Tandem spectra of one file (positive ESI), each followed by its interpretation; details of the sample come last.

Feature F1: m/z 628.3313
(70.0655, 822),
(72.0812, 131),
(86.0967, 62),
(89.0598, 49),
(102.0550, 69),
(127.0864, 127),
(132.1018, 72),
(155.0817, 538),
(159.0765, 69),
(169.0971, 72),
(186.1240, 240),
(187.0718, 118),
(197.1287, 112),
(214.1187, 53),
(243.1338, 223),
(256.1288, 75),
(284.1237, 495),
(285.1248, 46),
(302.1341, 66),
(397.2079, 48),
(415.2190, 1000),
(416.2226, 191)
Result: Likely formula C27H45N7O10 ([M+H]+, ion C27H46N7O10+). Likely class: Carboxylic acids and derivatives. (p = 0.93). Retention 2.2 min.
Peak assignments: m/z 415.2190 C18H31N4O7+ | m/z 214.1187 C9H16N3O3+ | m/z 197.1287 C10H17N2O2+ | m/z 186.1240 C8H16N3O2+ | m/z 169.0971 C8H13N2O2+ | m/z 159.0765 C6H11N2O3+ | m/z 155.0817 C7H11N2O2+ | m/z 132.1018 C6H14NO2+ | m/z 127.0864 C6H11N2O+ | m/z 102.0550 C4H8NO2+ | m/z 89.0598 C4H9O2+ | m/z 86.0967 C5H12N+ | m/z 72.0812 C4H10N+ | m/z 70.0655 C4H8N+

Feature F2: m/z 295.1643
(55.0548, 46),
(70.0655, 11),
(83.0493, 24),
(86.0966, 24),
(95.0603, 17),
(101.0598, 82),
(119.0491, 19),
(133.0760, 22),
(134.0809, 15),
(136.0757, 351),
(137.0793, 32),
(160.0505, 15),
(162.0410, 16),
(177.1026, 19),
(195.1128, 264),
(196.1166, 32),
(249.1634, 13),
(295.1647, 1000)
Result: The ion is C15H23N2O4+. (p = 1.00). Retention 1.8 min.
Peak assignments: m/z 295.1647 C15H23N2O4+ precursor | m/z 195.1128 C10H15N2O2+ (C5H8O2 lost) | m/z 177.1026 C10H13N2O+ (C5H10O3 lost) | m/z 136.0757 C8H10NO+ (C7H13NO3 lost) | m/z 134.0809 C5H12NO3+ (C10H11NO lost) | m/z 133.0760 C8H9N2+ (C7H14O4 lost) | m/z 119.0491 C8H7O+ (C7H16N2O3 lost) | m/z 101.0598 C5H9O2+ (C10H14N2O2 lost) | m/z 95.0603 C5H7N2+ | m/z 86.0966 C5H12N+ | m/z 83.0493 C5H7O+ | m/z 55.0548 C4H7+

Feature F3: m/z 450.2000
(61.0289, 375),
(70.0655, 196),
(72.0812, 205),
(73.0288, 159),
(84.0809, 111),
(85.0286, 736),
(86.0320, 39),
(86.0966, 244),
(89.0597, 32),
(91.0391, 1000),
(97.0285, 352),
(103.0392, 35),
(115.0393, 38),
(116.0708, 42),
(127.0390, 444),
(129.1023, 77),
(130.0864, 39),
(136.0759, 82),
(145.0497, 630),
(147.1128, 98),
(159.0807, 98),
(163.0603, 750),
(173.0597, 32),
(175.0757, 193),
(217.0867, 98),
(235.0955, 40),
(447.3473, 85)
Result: The ion is C19H32NO11+. (p = 1.00). Retention 2.0 min.
Peak assignments: m/z 217.0867 C13H13O3+ | m/z 175.0757 C11H11O2+ | m/z 163.0603 C6H11O5+ | m/z 159.0807 C11H11O+ | m/z 145.0497 C6H9O4+ | m/z 127.0390 C6H7O3+ | m/z 97.0285 C5H5O2+ | m/z 91.0391 C3H7O3+ | m/z 85.0286 C4H5O2+ | m/z 73.0288 C3H5O2+ | m/z 61.0289 C2H5O2+

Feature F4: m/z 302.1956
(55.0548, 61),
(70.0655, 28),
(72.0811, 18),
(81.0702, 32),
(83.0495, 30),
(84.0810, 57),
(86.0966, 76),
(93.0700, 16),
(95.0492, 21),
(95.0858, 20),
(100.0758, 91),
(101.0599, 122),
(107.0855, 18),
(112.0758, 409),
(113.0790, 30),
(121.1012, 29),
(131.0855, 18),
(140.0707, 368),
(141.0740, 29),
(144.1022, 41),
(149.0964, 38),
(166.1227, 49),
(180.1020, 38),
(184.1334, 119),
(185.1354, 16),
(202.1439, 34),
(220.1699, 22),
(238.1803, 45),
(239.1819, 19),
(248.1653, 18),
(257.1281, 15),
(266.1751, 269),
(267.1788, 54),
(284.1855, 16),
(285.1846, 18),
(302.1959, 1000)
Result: Likely formula C15H27NO5 ([M+H]+, ion C15H28NO5+). (p = 0.90). Retention 2.2 min.
Peak assignments: m/z 302.1959 C15H28NO5+ precursor | m/z 266.1751 C15H24NO3+ (2 H2O lost) | m/z 248.1653 C15H22NO2+ (3 H2O lost) | m/z 238.1803 C14H24NO2+ (CH2O2 + H2O lost) | m/z 220.1699 C14H22NO+ (CH6O4 lost) | m/z 202.1439 C10H20NO3+ (C5H8O2 lost) | m/z 184.1334 C10H18NO2+ (C5H10O3 lost) | m/z 166.1227 C10H16NO+ (C5H12O4 lost) | m/z 149.0964 C10H13O+ (C5H15NO4 lost) | m/z 144.1022 C7H14NO2+ (C8H14O3 lost) | m/z 140.0707 C7H10NO2+ (C8H18O3 lost) | m/z 131.0855 C10H11+ (C5H17NO5 lost) | m/z 112.0758 C6H10NO+ (C9H18O4 lost) | m/z 107.0855 C8H11+ (C7H17NO5 lost) | m/z 101.0599 C5H9O2+ | m/z 100.0758 C5H10NO+ | m/z 95.0858 C7H11+ | m/z 95.0492 C6H7O+ | m/z 86.0966 C5H12N+ | m/z 84.0810 C5H10N+ | m/z 83.0495 C5H7O+ | m/z 81.0702 C6H9+ | m/z 72.0811 C4H10N+ | m/z 70.0655 C4H8N+ | m/z 55.0548 C4H7+

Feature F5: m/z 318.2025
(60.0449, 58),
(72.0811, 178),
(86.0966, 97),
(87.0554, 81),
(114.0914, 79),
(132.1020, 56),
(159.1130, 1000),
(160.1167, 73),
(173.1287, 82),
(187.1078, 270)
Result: Level 3: related to the [M+H]+ ion of ValylIsoleucine, CCC(C)C(NC(=O)C(N)C(C)C)C(=O)O, with +C3H5NO2 (+87.0320 Da). So [M+H]+ of C14H27N3O5. The link is tentative. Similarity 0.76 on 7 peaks. Retention 1.9 min.
Peak assignments: m/z 173.1287 C8H17N2O2+ (C6H11NO3 lost) | m/z 159.1130 C7H15N2O2+ (C7H13NO3 lost) | m/z 132.1020 C6H14NO2+ (C8H14N2O3 lost) | m/z 86.0966 C5H12N+ | m/z 72.0811 C4H10N+

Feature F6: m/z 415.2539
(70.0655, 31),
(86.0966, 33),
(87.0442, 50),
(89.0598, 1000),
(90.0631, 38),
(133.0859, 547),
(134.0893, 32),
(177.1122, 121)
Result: Tentative: Nonaethylene glycol (C18H38O10, [M+H]+), OCCOCCOCCOCCOCCOCCOCCOCCOCCO, or a close isomer. Class: Organooxygen compounds. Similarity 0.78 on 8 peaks. Retention 2.2 min.
Peak assignments: m/z 177.1122 C8H17O4+ | m/z 133.0859 C6H13O3+ | m/z 89.0598 C4H9O2+ | m/z 87.0442 C4H7O2+

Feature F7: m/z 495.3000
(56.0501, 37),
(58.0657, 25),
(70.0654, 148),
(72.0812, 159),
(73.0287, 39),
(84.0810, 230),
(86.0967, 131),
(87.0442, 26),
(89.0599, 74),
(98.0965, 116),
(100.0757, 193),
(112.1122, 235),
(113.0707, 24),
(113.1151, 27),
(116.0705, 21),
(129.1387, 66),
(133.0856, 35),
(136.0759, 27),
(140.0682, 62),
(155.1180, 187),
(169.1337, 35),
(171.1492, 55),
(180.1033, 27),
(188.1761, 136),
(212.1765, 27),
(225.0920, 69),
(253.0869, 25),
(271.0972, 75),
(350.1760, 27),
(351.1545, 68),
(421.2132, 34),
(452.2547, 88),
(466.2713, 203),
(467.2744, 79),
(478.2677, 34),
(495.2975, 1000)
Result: Likely formula C28H38N4O4 ([M+H]+, ion C28H39N4O4+). Likely class: Macrolactams. (p = 0.91). Retention 2.1 min.
Chance of each structure for C28H38N4O4 [M+H]+: O=C1CC2NCCCNCCCCN(CCCN1)C(=O)CCc1ccc(O)c(c1)Oc1ccc2cc1 (in silico) 0.17 | O=C1CC2NCCCNCCCCN(CCCN1)C(=O)C(Cc1ccc(O)cc1)c1cc2ccc1O (in silico) 0.03 | something else 0.80
Peak assignments: m/z 495.2975 C28H39N4O4+ precursor | m/z 478.2677 C28H36N3O4+ (NH3 lost) | m/z 466.2713 C27H36N3O4+ (CH3N lost) | m/z 452.2547 C26H34N3O4+ (C2H5N lost) | m/z 421.2132 C25H29N2O4+ (C3H10N2 lost) | m/z 350.1760 C22H24NO3+ (C6H15N3O lost) | m/z 253.0869 C16H13O3+ | m/z 225.0920 C15H13O2+ | m/z 212.1765 C11H22N3O+ | m/z 188.1761 C9H22N3O+ | m/z 171.1492 C9H19N2O+ | m/z 169.1337 C9H17N2O+ | m/z 155.1180 C8H15N2O+ | m/z 140.0682 C5H8N4O+• | m/z 136.0759 C8H10NO+ | m/z 129.1387 C7H17N2+ | m/z 116.0705 C5H10NO2+ | m/z 113.0707 C5H9N2O+ | m/z 112.1122 C7H14N+ | m/z 100.0757 C5H10NO+ | m/z 98.0965 C6H12N+ | m/z 87.0442 C4H7O2+ | m/z 86.0967 C5H12N+ | m/z 84.0810 C5H10N+ | m/z 73.0287 C3H5O2+ | m/z 72.0812 C4H10N+ | m/z 70.0654 C4H8N+ | m/z 58.0657 C3H8N+ | m/z 56.0501 C3H6N+

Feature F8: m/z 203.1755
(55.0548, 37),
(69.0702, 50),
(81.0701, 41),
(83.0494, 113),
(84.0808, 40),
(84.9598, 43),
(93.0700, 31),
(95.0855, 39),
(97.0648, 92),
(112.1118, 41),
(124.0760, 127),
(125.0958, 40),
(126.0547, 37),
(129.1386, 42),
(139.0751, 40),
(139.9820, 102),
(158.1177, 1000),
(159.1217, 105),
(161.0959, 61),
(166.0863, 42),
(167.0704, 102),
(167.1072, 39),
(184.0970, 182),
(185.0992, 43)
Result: The ion is C10H23N2O2+. (p = 0.93). Retention 1.9 min.
Peak assignments: m/z 158.1177 C8H16NO2+ (C2H7N lost) | m/z 129.1386 C7H17N2+ (C3H6O2 lost) | m/z 125.0958 C8H13O+ (C2H10N2O lost) | m/z 112.1118 C7H14N+ (C3H9NO2 lost) | m/z 97.0648 C6H9O+ (C4H14N2O lost) | m/z 83.0494 C5H7O+ (C5H16N2O lost) | m/z 81.0701 C6H9+ (C4H14N2O2 lost) | m/z 69.0702 C5H9+ (C5H14N2O2 lost)

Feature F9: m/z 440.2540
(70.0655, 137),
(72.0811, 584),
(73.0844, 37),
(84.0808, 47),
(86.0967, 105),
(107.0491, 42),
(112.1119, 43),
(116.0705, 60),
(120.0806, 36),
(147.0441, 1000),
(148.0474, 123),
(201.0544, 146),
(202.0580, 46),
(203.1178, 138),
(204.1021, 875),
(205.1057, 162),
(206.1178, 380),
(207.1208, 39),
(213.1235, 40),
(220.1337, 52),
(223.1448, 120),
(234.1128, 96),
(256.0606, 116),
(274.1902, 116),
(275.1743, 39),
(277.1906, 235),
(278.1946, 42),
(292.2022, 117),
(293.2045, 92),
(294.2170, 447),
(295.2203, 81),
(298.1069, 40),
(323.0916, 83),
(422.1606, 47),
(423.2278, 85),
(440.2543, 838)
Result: The ion is C25H34N3O4+. (p = 0.96). Retention 2.5 min.
Peak assignments: m/z 440.2543 C25H34N3O4+ precursor | m/z 423.2278 C25H31N2O4+ (NH3 lost) | m/z 294.2170 C16H28N3O2+ (C9H6O2 lost) | m/z 292.2022 C16H26N3O2+ (C9H8O2 lost) | m/z 277.1906 C16H25N2O2+ (C9H9NO2 lost) | m/z 274.1902 C16H24N3O+ (C9H10O3 lost) | m/z 256.0606 C14H10NO4+ (C11H24N2 lost) | m/z 234.1128 C13H16NO3+ | m/z 223.1448 C12H19N2O2+ | m/z 220.1337 C13H18NO2+ | m/z 213.1235 C10H17N2O3+ | m/z 206.1178 C12H16NO2+ | m/z 204.1021 C12H14NO2+ | m/z 203.1178 C12H15N2O+ | m/z 201.0544 C12H9O3+ | m/z 147.0441 C9H7O2+ | m/z 116.0705 C5H10NO2+ | m/z 112.1119 C7H14N+ | m/z 107.0491 C7H7O+ | m/z 86.0967 C5H12N+ | m/z 84.0808 C5H10N+ | m/z 72.0811 C4H10N+ | m/z 70.0655 C4H8N+

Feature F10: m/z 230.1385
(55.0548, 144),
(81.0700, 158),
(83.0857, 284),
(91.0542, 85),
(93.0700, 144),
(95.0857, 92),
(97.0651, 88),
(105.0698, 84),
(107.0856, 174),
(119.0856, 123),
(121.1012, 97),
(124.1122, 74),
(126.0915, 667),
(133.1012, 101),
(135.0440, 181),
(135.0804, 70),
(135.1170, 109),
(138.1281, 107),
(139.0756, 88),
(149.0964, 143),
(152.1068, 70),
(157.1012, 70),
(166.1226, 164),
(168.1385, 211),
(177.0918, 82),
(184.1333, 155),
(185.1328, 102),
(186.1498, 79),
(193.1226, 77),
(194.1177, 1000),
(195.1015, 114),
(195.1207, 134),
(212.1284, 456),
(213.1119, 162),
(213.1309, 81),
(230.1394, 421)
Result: Likely formula C11H19NO4 ([M+H]+, ion C11H20NO4+). (p = 0.81). Retention 2.6 min.
Peak assignments: m/z 230.1394 C11H20NO4+ precursor | m/z 213.1119 C11H17O4+ (NH3 lost) | m/z 212.1284 C11H18NO3+ (H2O lost) | m/z 195.1015 C11H15O3+ (H2O + NH3 lost) | m/z 194.1177 C11H16NO2+ (2 H2O lost) | m/z 186.1498 C10H20NO2+ (CO2 lost) | m/z 184.1333 C10H18NO2+ (CH2O2 lost) | m/z 177.0918 C11H13O2+ (2 H2O + NH3 lost) | m/z 168.1385 C10H18NO+ (CH2O3 lost) | m/z 166.1226 C10H16NO+ (CH2O2 + H2O lost) | m/z 152.1068 C9H14NO+ (C2H6O3 lost) | m/z 149.0964 C10H13O+ (CH7NO3 lost) | m/z 139.0756 C8H11O2+ (C3H9NO2 lost) | m/z 138.1281 C9H16N+ (C2H4O4 lost) | m/z 135.1170 C10H15+ (CH5NO4 lost) | m/z 135.0804 C9H11O+ (C2H9NO3 lost) | m/z 135.0440 C8H7O2+ (C3H13NO2 lost) | m/z 133.1012 C10H13+ (CH7NO4 lost) | m/z 126.0915 C7H12NO+ (C4H8O3 lost) | m/z 124.1122 C8H14N+ (C3H6O4 lost) | m/z 119.0856 C9H11+ (C2H9NO4 lost) | m/z 107.0856 C8H11+ (C3H9NO4 lost) | m/z 105.0698 C8H9+ (C3H11NO4 lost) | m/z 97.0651 C6H9O+ (C5H11NO3 lost) | m/z 95.0857 C7H11+ (C4H9NO4 lost) | m/z 93.0700 C7H9+ (C4H11NO4 lost) | m/z 91.0542 C7H7+ (C4H13NO4 lost) | m/z 83.0857 C6H11+ (C5H9NO4 lost) | m/z 81.0700 C6H9+ (C5H11NO4 lost) | m/z 55.0548 C4H7+ (C7H13NO4 lost)

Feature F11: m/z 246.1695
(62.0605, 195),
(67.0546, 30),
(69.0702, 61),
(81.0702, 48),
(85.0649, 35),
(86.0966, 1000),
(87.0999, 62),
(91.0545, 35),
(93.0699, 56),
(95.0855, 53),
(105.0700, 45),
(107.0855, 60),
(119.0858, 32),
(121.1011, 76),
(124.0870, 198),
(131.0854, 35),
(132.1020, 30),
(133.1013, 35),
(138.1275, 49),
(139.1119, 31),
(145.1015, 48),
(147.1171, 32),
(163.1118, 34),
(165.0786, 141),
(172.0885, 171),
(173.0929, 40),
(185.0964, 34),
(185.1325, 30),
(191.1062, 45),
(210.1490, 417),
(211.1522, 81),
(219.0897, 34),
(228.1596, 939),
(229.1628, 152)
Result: The ion is C12H24NO4+. (p = 1.00). Retention 2.6 min.
Peak assignments: m/z 228.1596 C12H22NO3+ (H2O lost) | m/z 210.1490 C12H20NO2+ (2 H2O lost) | m/z 145.1015 C11H13+ (CH11NO4 lost) | m/z 138.1275 C9H16N+ (C3H8O4 lost) | m/z 107.0855 C8H11+ (C4H13NO4 lost) | m/z 105.0700 C8H9+ (C4H15NO4 lost) | m/z 95.0855 C7H11+ (C5H13NO4 lost) | m/z 93.0699 C7H9+ (C5H15NO4 lost) | m/z 86.0966 C5H12N+ (C7H12O4 lost) | m/z 81.0702 C6H9+ (C6H15NO4 lost) | m/z 69.0702 C5H9+ (C7H15NO4 lost) | m/z 62.0605 C2H8NO+ (C10H16O3 lost)

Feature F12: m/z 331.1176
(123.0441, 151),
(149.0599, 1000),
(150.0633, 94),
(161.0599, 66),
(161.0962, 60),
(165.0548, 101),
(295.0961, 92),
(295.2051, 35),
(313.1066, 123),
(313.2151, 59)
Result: Likely formula C18H18O6 ([M+H]+, ion C18H19O6+). Likely class: Furanoid lignans. (p = 0.96). Retention 2.5 min.
Chance of each structure for C18H18O6 [M+H]+: 3,4-bis[(3,4-dihydroxyphenyl)methyl]oxolan-2-one, O=C1OCC(Cc2ccc(O)c(O)c2)C1Cc1ccc(O)c(O)c1 0.13 | O=C1OCC(Cc2cc(O)cc(O)c2)C1Cc1cc(O)cc(O)c1 (in silico) 0.06 | something else 0.81
Peak assignments: m/z 313.1066 C18H17O5+ (H2O lost) | m/z 295.0961 C18H15O4+ (2 H2O lost) | m/z 165.0548 C9H9O3+ (C9H10O3 lost) | m/z 161.0962 C11H13O+ (C7H6O5 lost) | m/z 161.0599 C10H9O2+ (C8H10O4 lost) | m/z 149.0599 C9H9O2+ (C9H10O4 lost) | m/z 123.0441 C7H7O2+

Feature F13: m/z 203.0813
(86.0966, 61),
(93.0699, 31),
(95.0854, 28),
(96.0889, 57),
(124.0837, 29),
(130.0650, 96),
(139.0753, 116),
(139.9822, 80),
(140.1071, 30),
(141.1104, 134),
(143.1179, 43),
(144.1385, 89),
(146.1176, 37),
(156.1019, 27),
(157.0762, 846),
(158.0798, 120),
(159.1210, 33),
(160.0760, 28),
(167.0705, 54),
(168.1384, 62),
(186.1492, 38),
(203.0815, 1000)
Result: Likely formula C11H10N2O2 ([M+H]+, ion C11H11N2O2+). (p = 0.91). Retention 1.8 min.
Peak assignments: m/z 203.0815 C11H11N2O2+ precursor | m/z 157.0762 C10H9N2+ (CH2O2 lost) | m/z 130.0650 C9H8N+ (C2H3NO2 lost)

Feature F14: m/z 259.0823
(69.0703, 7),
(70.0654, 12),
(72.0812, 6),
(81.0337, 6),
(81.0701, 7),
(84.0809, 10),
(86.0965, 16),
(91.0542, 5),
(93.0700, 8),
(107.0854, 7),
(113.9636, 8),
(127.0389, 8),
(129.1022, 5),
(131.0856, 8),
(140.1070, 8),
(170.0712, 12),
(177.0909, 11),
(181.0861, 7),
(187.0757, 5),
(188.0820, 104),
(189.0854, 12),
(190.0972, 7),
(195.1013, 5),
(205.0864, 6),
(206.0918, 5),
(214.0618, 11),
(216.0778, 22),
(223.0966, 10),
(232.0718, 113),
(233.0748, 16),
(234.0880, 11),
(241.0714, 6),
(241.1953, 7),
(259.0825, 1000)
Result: Likely formula C12H10N4O3 ([M+H]+, ion C12H11N4O3+). Likely class: Pteridines and derivatives. (p = 0.96). Retention 2.0 min.
Peak assignments: m/z 259.0825 C12H11N4O3+ precursor | m/z 241.0714 C12H9N4O2+ (H2O lost) | m/z 232.0718 C11H10N3O3+ (HCN lost) | m/z 216.0778 C11H10N3O2+ (HNCO lost) | m/z 214.0618 C11H8N3O2+ (CH3NO lost) | m/z 188.0820 C10H10N3O+ (C2HNO2 lost) | m/z 170.0712 C10H8N3+ (C2H3NO3 lost) | m/z 131.0856 C10H11+ (C2N4O3 lost) | m/z 127.0389 C6H7O3+ (C6H4N4 lost) | m/z 91.0542 C7H7+ (C5H4N4O3 lost) | m/z 81.0337 C5H5O+ (C7H6N4O2 lost)

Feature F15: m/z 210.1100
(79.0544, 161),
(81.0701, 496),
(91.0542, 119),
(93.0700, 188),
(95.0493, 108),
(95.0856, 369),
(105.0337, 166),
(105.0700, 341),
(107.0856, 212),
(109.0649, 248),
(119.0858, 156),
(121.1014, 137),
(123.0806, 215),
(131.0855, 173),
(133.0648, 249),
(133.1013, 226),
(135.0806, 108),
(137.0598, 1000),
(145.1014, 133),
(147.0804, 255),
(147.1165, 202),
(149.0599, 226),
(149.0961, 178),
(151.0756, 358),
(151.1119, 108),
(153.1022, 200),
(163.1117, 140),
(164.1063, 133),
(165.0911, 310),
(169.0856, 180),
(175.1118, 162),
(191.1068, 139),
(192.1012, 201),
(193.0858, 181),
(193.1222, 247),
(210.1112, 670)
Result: Likely formula C9H17NO3 ([M+Na]+, ion C9H17NNaO3+). Another ion of the same compound would help confirm this. (p = 0.92). Retention 2.2 min.
Peak assignments: m/z 210.1112 C9H17NNaO3+ precursor | m/z 169.0856 C9H13O3+ (H4NNa lost) | m/z 151.0756 C9H11O2+ (H6NNaO lost) | m/z 137.0598 C8H9O2+ (CH8NNaO lost) | m/z 135.0806 C9H11O+ (H6NNaO2 lost) | m/z 133.0648 C9H9O+ (H8NNaO2 lost) | m/z 123.0806 C8H11O+ (CH6NNaO2 lost) | m/z 119.0858 C9H11+ (H6NNaO3 lost) | m/z 109.0649 C7H9O+ (C2H8NNaO2 lost) | m/z 107.0856 C8H11+ (CH6NNaO3 lost) | m/z 105.0700 C8H9+ (CH8NNaO3 lost) | m/z 105.0337 C7H5O+ (C2H12NNaO2 lost) | m/z 95.0856 C7H11+ (C2H6NNaO3 lost) | m/z 95.0493 C6H7O+ (C3H10NNaO2 lost) | m/z 93.0700 C7H9+ (C2H8NNaO3 lost) | m/z 91.0542 C7H7+ (C2H10NNaO3 lost) | m/z 81.0701 C6H9+ (C3H8NNaO3 lost) | m/z 79.0544 C6H7+ (C3H10NNaO3 lost)

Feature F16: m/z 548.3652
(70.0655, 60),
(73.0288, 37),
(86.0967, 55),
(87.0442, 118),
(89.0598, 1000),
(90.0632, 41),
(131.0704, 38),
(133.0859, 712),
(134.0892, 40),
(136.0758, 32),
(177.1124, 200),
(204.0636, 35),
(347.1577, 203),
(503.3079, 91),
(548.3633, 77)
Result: Likely formula C24H50O12 ([M+NH4]+, ion C24H54NO12+). Likely class: Organooxygen compounds. (p = 0.91). Retention 2.4 min.
Chance of each structure for C24H50O12 [M+NH4]+: CCOCCOCCOCCOCCOCCOCCOCCOCCOCCOCCOCCO (in silico) 0.13 | something else 0.87
Peak assignments: m/z 548.3633 C24H54NO12+ precursor | m/z 503.3079 C22H47O12+ (C2H7N lost) | m/z 177.1124 C8H17O4+ | m/z 133.0859 C6H13O3+ | m/z 89.0598 C4H9O2+ | m/z 87.0442 C4H7O2+

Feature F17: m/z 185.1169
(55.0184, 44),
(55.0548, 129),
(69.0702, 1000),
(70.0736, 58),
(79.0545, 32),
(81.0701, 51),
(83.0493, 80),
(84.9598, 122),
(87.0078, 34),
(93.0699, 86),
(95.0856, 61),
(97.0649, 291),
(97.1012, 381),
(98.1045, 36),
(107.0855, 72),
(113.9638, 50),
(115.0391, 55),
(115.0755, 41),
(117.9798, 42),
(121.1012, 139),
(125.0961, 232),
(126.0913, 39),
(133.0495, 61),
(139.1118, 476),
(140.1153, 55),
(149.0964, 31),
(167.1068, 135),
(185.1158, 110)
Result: Likely formula C10H16O3 ([M+H]+, ion C10H17O3+). (p = 0.71). Retention 2.4 min.
Peak assignments: m/z 185.1158 C10H17O3+ precursor | m/z 167.1068 C10H15O2+ (H2O lost) | m/z 139.1118 C9H15O+ (CH2O2 lost) | m/z 125.0961 C8H13O+ (C2H4O2 lost) | m/z 115.0755 C6H11O2+ (C4H6O lost) | m/z 115.0391 C5H7O3+ (C5H10 lost) | m/z 107.0855 C8H11+ (C2H6O3 lost) | m/z 97.1012 C7H13+ (C3H4O3 lost) | m/z 97.0649 C6H9O+ (C4H8O2 lost) | m/z 95.0856 C7H11+ (C3H6O3 lost) | m/z 93.0699 C7H9+ (C3H8O3 lost) | m/z 83.0493 C5H7O+ (C5H10O2 lost) | m/z 81.0701 C6H9+ (C4H8O3 lost) | m/z 69.0702 C5H9+ (C5H8O3 lost) | m/z 55.0548 C4H7+ (C6H10O3 lost) | m/z 55.0184 C3H3O+ (C7H14O2 lost)

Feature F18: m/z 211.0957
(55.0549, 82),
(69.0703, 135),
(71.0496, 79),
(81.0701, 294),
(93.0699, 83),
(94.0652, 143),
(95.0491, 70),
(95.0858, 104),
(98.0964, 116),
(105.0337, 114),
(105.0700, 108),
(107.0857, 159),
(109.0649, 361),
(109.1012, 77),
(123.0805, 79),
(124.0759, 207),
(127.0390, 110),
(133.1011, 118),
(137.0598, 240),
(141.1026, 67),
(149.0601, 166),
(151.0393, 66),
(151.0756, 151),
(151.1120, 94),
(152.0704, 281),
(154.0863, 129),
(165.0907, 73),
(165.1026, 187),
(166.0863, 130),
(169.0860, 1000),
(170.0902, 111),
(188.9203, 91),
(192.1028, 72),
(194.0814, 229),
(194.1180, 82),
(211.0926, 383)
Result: The ion is C11H15O4+. (p = 0.93). Retention 1.9 min.
Chance of each structure for C11H14O4 [M+H]+: C=C1C(=O)OC2C(OC(C)=O)CCCC12 0.05 | CC(=O)OCC1C2CC3OC(=O)C1C3C2 0.03 | 2-acetyl-5-methoxy-6,6-dimethylcyclohex-4-ene-1,3-dione, COC1=CC(=O)C(C(C)=O)C(=O)C1(C)C 0.03 | something else 0.89
Peak assignments: m/z 169.0860 C9H13O3+ (C2H2O lost) | m/z 165.0907 C10H13O2+ (CH2O2 lost) | m/z 151.0756 C9H11O2+ (C2H4O2 lost) | m/z 151.0393 C8H7O3+ (C3H8O lost) | m/z 149.0601 C9H9O2+ (C2H6O2 lost) | m/z 137.0598 C8H9O2+ (C3H6O2 lost) | m/z 133.1011 C10H13+ (CH2O4 lost) | m/z 127.0390 C6H7O3+ (C5H8O lost) | m/z 123.0805 C8H11O+ (C3H4O3 lost) | m/z 109.1012 C8H13+ (C3H2O4 lost) | m/z 109.0649 C7H9O+ (C4H6O3 lost) | m/z 107.0857 C8H11+ (C3H4O4 lost) | m/z 105.0700 C8H9+ (C3H6O4 lost) | m/z 105.0337 C7H5O+ (C4H10O3 lost) | m/z 95.0858 C7H11+ (C4H4O4 lost) | m/z 95.0491 C6H7O+ (C5H8O3 lost) | m/z 93.0699 C7H9+ (C4H6O4 lost) | m/z 81.0701 C6H9+ (C5H6O4 lost) | m/z 71.0496 C4H7O+ (C7H8O3 lost) | m/z 69.0703 C5H9+ (C6H6O4 lost) | m/z 55.0549 C4H7+ (C7H8O4 lost)

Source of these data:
Organism or sample type: Rattus norvegicus
Instrument: Q Exactive
Sample: material: feces
Data set: ONR RatStudy
MassIVE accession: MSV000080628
